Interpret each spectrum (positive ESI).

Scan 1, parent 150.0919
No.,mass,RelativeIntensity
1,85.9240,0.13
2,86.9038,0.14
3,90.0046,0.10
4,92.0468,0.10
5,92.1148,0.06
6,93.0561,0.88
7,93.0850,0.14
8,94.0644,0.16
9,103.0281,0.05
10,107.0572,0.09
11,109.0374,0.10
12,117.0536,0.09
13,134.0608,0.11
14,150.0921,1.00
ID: Likely formula C9H11NO ([M+H]+, ion C9H12NO+). (p = 0.94). RT 0.4 min.
Peak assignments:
m/z 150.0921 precursor
m/z 134.0608 C8H8NO+ (CH4 lost)
m/z 94.0644 C6H8N+ (C3H4O lost)
Structure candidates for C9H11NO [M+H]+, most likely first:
4`-Methylacetanilide, CC(=O)Nc1ccc(C)cc1 34%
other 66%

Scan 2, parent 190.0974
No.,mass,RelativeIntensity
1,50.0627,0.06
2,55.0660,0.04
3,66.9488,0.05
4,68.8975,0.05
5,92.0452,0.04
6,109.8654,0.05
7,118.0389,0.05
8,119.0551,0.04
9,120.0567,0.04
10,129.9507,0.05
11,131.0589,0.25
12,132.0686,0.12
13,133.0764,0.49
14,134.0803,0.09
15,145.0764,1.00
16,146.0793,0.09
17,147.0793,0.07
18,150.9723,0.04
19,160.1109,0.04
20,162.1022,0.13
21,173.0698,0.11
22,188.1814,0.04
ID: Likely formula C10H11N3O ([M+H]+, ion C10H12N3O+). (p = 0.83). RT 0.6 min.
Peak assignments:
m/z 173.0698 C10H9N2O+ (NH3 lost)
m/z 162.1022 C9H12N3+ (CO lost)
m/z 145.0764 C9H9N2+ (CH3NO lost)
m/z 133.0764 C8H9N2+ (C2H3NO lost)
m/z 131.0589 C8H7N2+ (C2H5NO lost)
m/z 120.0567 C6H6N3+ (C4H6O lost)
m/z 118.0389 C6H4N3+ (C4H8O lost)

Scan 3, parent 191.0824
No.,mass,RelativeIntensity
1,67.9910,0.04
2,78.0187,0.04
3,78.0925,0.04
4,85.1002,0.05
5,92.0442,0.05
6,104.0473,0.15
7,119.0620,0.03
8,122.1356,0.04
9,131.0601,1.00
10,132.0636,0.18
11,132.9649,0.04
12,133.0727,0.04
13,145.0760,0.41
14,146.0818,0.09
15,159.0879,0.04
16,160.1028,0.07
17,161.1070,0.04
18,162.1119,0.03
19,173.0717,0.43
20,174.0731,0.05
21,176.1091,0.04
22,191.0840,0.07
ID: Procodazole, O=C(O)CCc1nc2ccccc2[nH]1; C10H10N2O2, [M+H]+. No standard was run. Class: Benzimidazoles. (p = 0.99). RT 0.8 min.
Peak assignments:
m/z 173.0717 C10H9N2O+ (H2O lost)
m/z 145.0760 C9H9N2+ (CH2O2 lost)
m/z 131.0601 C8H7N2+ (*Cc1nc2ccccc2[nH]1)
Structure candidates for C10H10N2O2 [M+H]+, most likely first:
Procodazole, O=C(O)CCc1nc2ccccc2[nH]1 99%
other 1%

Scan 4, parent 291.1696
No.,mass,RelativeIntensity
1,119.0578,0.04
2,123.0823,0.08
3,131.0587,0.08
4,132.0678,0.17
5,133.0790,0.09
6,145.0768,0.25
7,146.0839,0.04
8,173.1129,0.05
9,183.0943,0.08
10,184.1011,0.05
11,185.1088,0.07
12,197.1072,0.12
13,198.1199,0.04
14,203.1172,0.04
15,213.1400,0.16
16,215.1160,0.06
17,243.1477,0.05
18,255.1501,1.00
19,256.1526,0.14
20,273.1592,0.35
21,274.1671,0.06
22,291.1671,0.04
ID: Likely formula C16H22N2O3 ([M+H]+, ion C16H23N2O3+). (p = 0.85). RT 2.7 min.
Peak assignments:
m/z 291.1671 precursor
m/z 273.1592 C16H21N2O2+ (H2O lost)
m/z 255.1501 C16H19N2O+ (2 H2O lost)
m/z 243.1477 C15H19N2O+ (CH4O2 lost)
m/z 215.1160 C13H15N2O+ (C3H8O2 lost)
m/z 213.1400 C14H17N2+ (C2H6O3 lost)
m/z 203.1172 C12H15N2O+ (C4H8O2 lost)
m/z 197.1072 C13H13N2+ (C3H10O3 lost)
m/z 185.1088 C12H13N2+ (C4H10O3 lost)
m/z 145.0768 C9H9N2+ (C7H14O3 lost)
m/z 131.0587 C8H7N2+ (C8H16O3 lost)
m/z 123.0823 C8H11O+ (C8H12N2O2 lost)

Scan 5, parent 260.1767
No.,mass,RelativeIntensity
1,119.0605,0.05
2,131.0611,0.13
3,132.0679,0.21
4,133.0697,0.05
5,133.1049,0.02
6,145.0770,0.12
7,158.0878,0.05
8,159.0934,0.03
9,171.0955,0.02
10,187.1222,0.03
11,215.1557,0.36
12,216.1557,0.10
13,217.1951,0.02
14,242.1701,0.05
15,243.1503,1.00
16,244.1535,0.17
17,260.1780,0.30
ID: Likely formula C15H21N3O ([M+H]+, ion C15H22N3O+). (p = 0.98). RT 3.0 min.
Peak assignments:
m/z 260.1780 precursor
m/z 243.1503 C15H19N2O+ (NH3 lost)
m/z 215.1557 C14H19N2+ (CH3NO lost)
m/z 145.0770 C9H9N2+ (C6H13NO lost)
m/z 131.0611 C8H7N2+ (C7H15NO lost)
m/z 119.0605 C7H7N2+ (C8H15NO lost)
Structure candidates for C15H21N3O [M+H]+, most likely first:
NC(=O)CCCCCCCc1nc2ccccc2[nH]1 (in silico) 18%
other 82%

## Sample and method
Mass spectrometer: impact
Preparation in this study: Sea surface water extracted on C18 or carbon solid phase; aerosol collected as sea spray; injections of 5-20 uL; reversed-phase LC on Bruker maXis Impact QTOF.
Material: sea surface water
Method: injection 20 uL
Extract: carbon solid-phase filter
Title: CAICE CARB C18 Aerosol Headspace Samples Maxis Impact LCMS Runs
